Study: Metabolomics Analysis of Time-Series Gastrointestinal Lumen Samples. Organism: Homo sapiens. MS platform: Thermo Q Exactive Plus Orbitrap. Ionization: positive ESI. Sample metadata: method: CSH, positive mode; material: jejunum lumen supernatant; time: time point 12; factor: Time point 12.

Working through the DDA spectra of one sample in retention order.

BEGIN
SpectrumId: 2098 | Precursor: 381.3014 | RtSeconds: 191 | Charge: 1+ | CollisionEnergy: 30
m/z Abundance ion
71.0858 3 C5H11+
79.0545 4 C6H7+
81.0702 25 C6H9+
83.0858 27 C6H11+
93.0703 9 C7H9+
95.0859 31 C7H11+
97.1016 19 C7H13+
107.0860 7 C8H11+
109.1016 17 C8H13+
111.1172 7 C8H15+
117.0550 3 C5H9O3+
121.1016 18 C9H13+
123.1173 5 C9H15+
135.1173 14 C10H15+
149.1331 6 C11H17+
247.2433 6 C18H31+
265.2537 16 C18H33O+
381.3013 100 C23H41O4+ precursor
END
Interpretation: Composition C23H41O4+; not identified further.

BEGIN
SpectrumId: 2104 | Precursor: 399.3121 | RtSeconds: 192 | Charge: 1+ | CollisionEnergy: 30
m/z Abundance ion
71.0858 4
81.0702 13 C6H9+
83.0858 14 C6H11+
93.0705 4 C7H9+
95.0859 17 C7H11+
97.1015 11 C7H13+
107.0860 4 C8H11+
109.1016 10 C8H13+
111.1174 5 C8H15+
117.0551 100 C5H9O3+
121.1017 11 C9H13+
135.1174 9 C10H15+
149.1329 5 C11H17+
247.2431 7 C18H31+
265.2537 16 C18H33O+
339.2908 34 C21H39O3+ (C2H4O2 lost)
381.3015 70 C23H41O4+ (H2O lost)
399.3119 6 C23H43O5+ precursor
END
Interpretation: Tentative composition C23H43O5+.

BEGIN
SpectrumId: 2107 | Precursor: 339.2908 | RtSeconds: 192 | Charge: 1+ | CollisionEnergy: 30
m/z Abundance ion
71.0858 4 C5H11+
79.0546 4 C6H7+
81.0702 16 C6H9+
83.0858 21 C6H11+
93.0703 7 C7H9+
95.0859 18 C7H11+
97.0653 3 C6H9O+
97.1016 15 C7H13+
107.0859 6 C8H11+
109.1016 10 C8H13+
111.1173 5 C8H15+
121.1017 12 C9H13+
123.1172 4 C9H15+
135.1174 10 C10H15+
149.1330 5 C11H17+
247.2433 4 C18H31+ (C3H8O3 lost)
265.2538 7 C18H33O+ (C3H6O2 lost)
339.2908 100 C21H39O3+ precursor
END
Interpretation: Composition C21H39O3+; not identified further. May be an in-source fragment.

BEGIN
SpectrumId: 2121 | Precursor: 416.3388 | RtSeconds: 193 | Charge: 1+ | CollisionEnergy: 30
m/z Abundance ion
81.0704 3
83.0859 4 C6H11+
95.0859 3
97.1016 3
117.0551 100 C5H9O3+
339.2908 44 C21H39O3+ (C2H7NO2 lost)
381.3022 6 C23H41O4+ (H2O + NH3 lost)
END
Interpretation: Composition C23H46NO5+; not identified further.

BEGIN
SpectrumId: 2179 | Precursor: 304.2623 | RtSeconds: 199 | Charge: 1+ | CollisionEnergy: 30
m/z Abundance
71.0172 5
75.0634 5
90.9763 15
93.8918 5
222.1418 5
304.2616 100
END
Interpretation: No annotation.

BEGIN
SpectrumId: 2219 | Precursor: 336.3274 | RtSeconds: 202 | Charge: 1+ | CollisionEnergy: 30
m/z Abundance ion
71.0857 11 C5H11+
80.9480 15
81.0701 55 C6H9+
83.0856 52 C6H11+
95.0859 66 C7H11+
97.1013 45 C7H13+
109.1013 34 C8H13+
111.1175 15 C8H15+
121.1012 18 C9H13+
123.1168 33 C9H15+
135.1174 30 C10H15+
137.1328 10 C10H17+
139.1116 10 C9H15O+
149.1338 11 C11H17+
161.1329 13 C12H17+
301.2886 29
319.3007 100 C22H39O+ (NH3 lost)
336.3264 66 C22H42NO+ precursor
END
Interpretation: Composition C22H42NO+; not identified further.

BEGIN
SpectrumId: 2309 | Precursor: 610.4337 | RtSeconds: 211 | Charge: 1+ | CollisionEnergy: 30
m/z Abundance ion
71.0859 2
83.0859 3
85.1015 2
97.1016 4 C7H13+
111.1172 4 C8H15+
125.1330 2
141.0188 8 C6H5O4+
151.0759 100 C9H11O2+
175.0760 7 C11H11O2+
217.0865 3
417.3741 35 C28H49O2+
441.3739 2
482.3764 8
557.3849 4 C34H53O6+ (2 H2O + NH3 lost)
END
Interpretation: C34H60NO8+; most likely C34H56O8 as [M+NH4]+. No structure assigned.
Candidates for C34H56O8 [M+NH4]+, with the chance of each: Cc1c(OC2OC(C(=O)O)C(O)C(O)C2O)cc2c(c1C)OC(C)(CCCC(C)CCCC(C)CCCC(C)C)CC2 (in silico), p=0.18; Cc1cc(OC2OC(C(=O)O)C(O)C(O)C2O)c(C)c2c1OC(C)(CCCC(C)CCCC(C)CCCC(C)C)CC2 (in silico), p=0.03; none of these, p=0.79

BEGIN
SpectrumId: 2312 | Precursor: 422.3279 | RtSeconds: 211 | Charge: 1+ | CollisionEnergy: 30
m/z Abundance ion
71.0858 15 C5H11+
113.1321 3
149.0239 100 C8H5O3+
167.0344 27 C8H7O4+
END
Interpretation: C25H44NO4+; most likely C25H40O4 as [M+NH4]+. No structure assigned.

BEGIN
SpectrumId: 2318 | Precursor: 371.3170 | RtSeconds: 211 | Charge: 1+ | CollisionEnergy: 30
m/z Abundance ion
71.0858 18 C5H11+
83.0494 5
101.0601 46 C5H9O2+
111.0445 44 C6H7O2+
129.0551 83 C6H9O3+
147.0658 100 C6H11O4+
241.1805 3 C14H25O3+
END
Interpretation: Putatively Di(2-ethylhexyl) adipate (C22H42O4, [M+H]+): CCCCC(CC)COC(=O)CCCCC(=O)OCC(CC)CCCC

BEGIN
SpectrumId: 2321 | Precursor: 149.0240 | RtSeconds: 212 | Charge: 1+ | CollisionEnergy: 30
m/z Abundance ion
82.9078 1
93.0338 2 C6H5O+ (C2O2 lost)
111.0442 1
121.0292 24 C7H5O2+ (CO lost)
121.0399 4
126.0292 1
149.0240 100 C8H5O3+ precursor
END
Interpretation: Composition C8H5O3+; not identified further. May be an in-source fragment.

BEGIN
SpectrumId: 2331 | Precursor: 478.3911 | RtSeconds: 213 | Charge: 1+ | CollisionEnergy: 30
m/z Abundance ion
71.0858 3
88.1124 100 C5H14N+
196.9525 3
END
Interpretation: Composition C29H52NO4+; not identified further.

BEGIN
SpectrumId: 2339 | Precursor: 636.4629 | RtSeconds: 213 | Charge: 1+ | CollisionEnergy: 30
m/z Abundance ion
86.0967 8 C5H12N+
125.0003 3
184.0740 100 C5H15NO4P+
636.4619 6 C33H67NO8P+ precursor
END
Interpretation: Lipid PC 25:0 (C33H66NO8P, [M+H]+); chains and positions are not fixed.

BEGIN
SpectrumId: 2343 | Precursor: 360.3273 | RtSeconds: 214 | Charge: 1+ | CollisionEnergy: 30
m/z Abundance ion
90.0774 1
107.0734 1
122.0968 32 C8H12N+
360.3272 100 C24H42NO+ precursor
END
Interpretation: C24H42NO+; most likely C24H41NO as [M+H]+. No structure assigned.
Candidates for C24H41NO [M+H]+, with the chance of each: N-(2,6-dimethylphenyl)hexadecanamide, CCCCCCCCCCCCCCCC(=O)Nc1c(C)cccc1C, p=0.10; N-(4-ethylphenyl)hexadecanamide, CCCCCCCCCCCCCCCC(=O)Nc1ccc(CC)cc1, p=0.09; none of these, p=0.81

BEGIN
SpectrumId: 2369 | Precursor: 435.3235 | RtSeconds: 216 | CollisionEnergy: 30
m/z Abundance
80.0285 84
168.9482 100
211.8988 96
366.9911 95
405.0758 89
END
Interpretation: No annotation.

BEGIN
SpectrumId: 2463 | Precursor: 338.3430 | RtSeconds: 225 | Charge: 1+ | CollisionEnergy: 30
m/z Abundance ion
71.0858 12 C5H11+
81.0702 17 C6H9+
83.0858 32 C6H11+
85.1015 9 C6H13+
95.0859 19 C7H11+
97.0652 8 C6H9O+
97.1015 29 C7H13+
100.0760 10 C5H10NO+
109.1015 12 C8H13+
111.0807 8 C7H11O+
111.1172 17 C8H15+
114.0919 11 C6H12NO+
121.1016 12 C9H13+
135.1173 13 C10H15+
149.1330 11 C11H17+
303.3058 20 C22H39+ (H2O + NH3 lost)
321.3163 29 C22H41O+ (NH3 lost)
338.3428 100 C22H44NO+ precursor
END
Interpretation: Composition C22H44NO+; not identified further. May be an in-source fragment.

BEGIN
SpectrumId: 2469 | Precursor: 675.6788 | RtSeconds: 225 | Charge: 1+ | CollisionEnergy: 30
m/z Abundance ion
71.0858 5 C5H11+
81.0702 8 C6H9+
83.0858 11 C6H11+
95.0860 8 C7H11+
97.0653 4
97.1015 14 C7H13+
100.0760 4
109.1016 6 C8H13+
111.1172 7 C8H15+
114.0918 5 C6H12NO+
121.1013 5 C9H13+
123.1174 4
128.1078 4 C7H14NO+
135.1174 6 C10H15+
149.1330 5 C11H17+
303.3058 12 C22H39+
321.3165 21 C22H41O+
338.3429 100 C22H44NO+
END
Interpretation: Composition C44H87N2O2+; not identified further. Class: Fatty Acyls.

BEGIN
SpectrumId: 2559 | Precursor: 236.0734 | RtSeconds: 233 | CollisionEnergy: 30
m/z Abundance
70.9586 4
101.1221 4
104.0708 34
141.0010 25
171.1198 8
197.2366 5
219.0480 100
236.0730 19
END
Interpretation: No annotation.

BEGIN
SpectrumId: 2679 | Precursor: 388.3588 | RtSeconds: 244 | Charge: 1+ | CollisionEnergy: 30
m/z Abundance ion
107.0732 2
122.0969 32 C8H12N+
388.3589 100 C26H46NO+ precursor
END
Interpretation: C26H46NO+; most likely C26H45NO as [M+H]+. No structure assigned.

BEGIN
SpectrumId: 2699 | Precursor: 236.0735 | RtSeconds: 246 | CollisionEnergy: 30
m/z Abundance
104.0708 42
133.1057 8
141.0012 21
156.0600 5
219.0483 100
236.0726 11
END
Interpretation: Unknown.

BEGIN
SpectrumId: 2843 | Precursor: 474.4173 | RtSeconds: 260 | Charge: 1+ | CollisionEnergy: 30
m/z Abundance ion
71.0858 8 C5H11+
81.0702 5 C6H9+
83.0859 5 C6H11+
85.1015 7 C6H13+
95.0859 12 C7H11+
97.1015 2
109.1017 9 C8H13+
123.1175 3
183.1752 10 C12H23O+
201.1855 4 C12H25O2+
257.2122 100 C15H29O3+
439.3796 33 C27H51O4+ (H2O + NH3 lost)
END
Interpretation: Lipid: DG 12:0_12:0 (C27H52O5, [M+NH4]+).

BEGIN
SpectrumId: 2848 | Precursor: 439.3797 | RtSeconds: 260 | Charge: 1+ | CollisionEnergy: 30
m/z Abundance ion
71.0858 23 C5H11+
81.0702 15 C6H9+
83.0858 12 C6H11+
85.1015 22 C6H13+
95.0859 39 C7H11+
97.1016 6 C7H13+
99.1170 2 C7H15+
109.1016 28 C8H13+
123.1174 7 C9H15+
165.1645 3 C12H21+
183.1751 32 C12H23O+
439.3797 100 C27H51O4+ precursor
END
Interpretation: Composition C27H51O4+; not identified further.

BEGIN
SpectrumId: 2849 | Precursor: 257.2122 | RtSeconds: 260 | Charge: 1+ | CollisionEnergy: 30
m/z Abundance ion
71.0858 19 C5H11+
81.0702 9 C6H9+
83.0858 7 C6H11+
85.1016 13 C6H13+
89.0601 5
95.0859 23 C7H11+
97.1015 4 C7H13+
103.0758 4 C5H11O2+
109.1016 15 C8H13+
117.0912 2 C6H13O2+
123.1173 3 C9H15+
165.1647 1
183.1751 11 C12H23O+ (C3H6O2 lost)
201.1857 10 C12H25O2+ (C3H4O lost)
219.1958 2 C12H27O3+ (C3H2 lost)
257.2121 100 C15H29O3+ precursor
END
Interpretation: Composition C15H29O3+; not identified further.

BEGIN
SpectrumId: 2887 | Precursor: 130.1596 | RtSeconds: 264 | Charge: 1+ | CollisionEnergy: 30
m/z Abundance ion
74.0964 4 C4H12N+ (C4H8 lost)
86.0967 2
88.1124 76 C5H14N+ (C3H6 lost)
130.1596 100 C8H20N+ precursor
END
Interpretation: Composition C8H20N+; not identified further. Class: Organonitrogen compounds.

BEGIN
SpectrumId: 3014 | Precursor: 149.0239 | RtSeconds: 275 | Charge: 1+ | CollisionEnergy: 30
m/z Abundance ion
93.0339 2 C6H5O+ (C2O2 lost)
111.0443 2
121.0287 24 C7H5O2+ (CO lost)
121.0397 6
149.0239 100 C8H5O3+ precursor
END
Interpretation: Composition C8H5O3+; not identified further. May be an in-source fragment.

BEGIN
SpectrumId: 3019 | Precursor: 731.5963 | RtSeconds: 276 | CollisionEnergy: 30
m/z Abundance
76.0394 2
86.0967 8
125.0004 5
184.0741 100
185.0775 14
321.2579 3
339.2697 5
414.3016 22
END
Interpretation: Not annotated.

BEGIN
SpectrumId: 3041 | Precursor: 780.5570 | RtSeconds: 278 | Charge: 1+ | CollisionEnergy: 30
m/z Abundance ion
86.0967 11 C5H12N+
125.0003 5 C2H6O4P+
184.0740 100 C5H15NO4P+
780.5566 6 C44H79NO8P+ precursor
END
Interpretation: C44H79NO8P+; most likely C44H78NO8P as [M+H]+. No structure assigned.

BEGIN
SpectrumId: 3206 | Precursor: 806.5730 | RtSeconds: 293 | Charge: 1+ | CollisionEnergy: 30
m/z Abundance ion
86.0967 9 C5H12N+
125.0004 4 C2H6O4P+
184.0740 100 C5H15NO4P+
806.5734 7 C46H81NO8P+ precursor
END
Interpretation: Lipid PC 38:6 (C46H80NO8P, [M+H]+); chains and positions are not fixed.

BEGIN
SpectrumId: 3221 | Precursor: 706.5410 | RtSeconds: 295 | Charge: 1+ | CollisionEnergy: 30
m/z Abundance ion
86.0967 8 C5H12N+
125.0003 4
184.0740 100 C5H15NO4P+
706.5406 7 C38H77NO8P+ precursor
END
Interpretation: C38H77NO8P+; most likely C38H76NO8P as [M+H]+. No structure assigned.

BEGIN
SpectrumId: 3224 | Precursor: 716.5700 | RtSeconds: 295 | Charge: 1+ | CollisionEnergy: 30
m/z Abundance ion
81.0701 2
184.0740 2
252.2695 16 C17H34N+
264.2697 100 C18H34N+
272.2594 3 C16H34NO2+
282.2810 7 C18H36NO+
506.4965 7 C33H64NO2+
518.4948 28
520.5087 4
536.5060 17 C34H66NO3+
698.5583 10 C40H76NO8+ (H2O lost)
END
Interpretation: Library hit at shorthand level: HexCer 34:1;O3 | C40H77NO9 | [M+H]+. Sum composition; the individual chains are not resolved.
